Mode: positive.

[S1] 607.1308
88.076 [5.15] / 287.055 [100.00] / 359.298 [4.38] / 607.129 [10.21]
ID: Unassigned. RT = 5.4 min

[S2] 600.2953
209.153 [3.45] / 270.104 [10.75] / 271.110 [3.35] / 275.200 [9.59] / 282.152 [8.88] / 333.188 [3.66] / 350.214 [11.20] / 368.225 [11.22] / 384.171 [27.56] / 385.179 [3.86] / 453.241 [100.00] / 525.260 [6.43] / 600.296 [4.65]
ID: No annotation. RT = 6.1 min

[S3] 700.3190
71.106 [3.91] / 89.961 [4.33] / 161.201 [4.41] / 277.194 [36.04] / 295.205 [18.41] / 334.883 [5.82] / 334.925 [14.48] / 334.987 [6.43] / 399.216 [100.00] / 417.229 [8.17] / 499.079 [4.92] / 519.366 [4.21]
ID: Unknown. RT = 5.2 min

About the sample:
Sample origin: Euonymus atropurpureus
Mass spectrometer: Orbitrap Fusion
Material: stem
Setting: botanical garden, adult live plants
Dataset: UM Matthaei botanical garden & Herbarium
Keywords: Plant peptides
MassIVE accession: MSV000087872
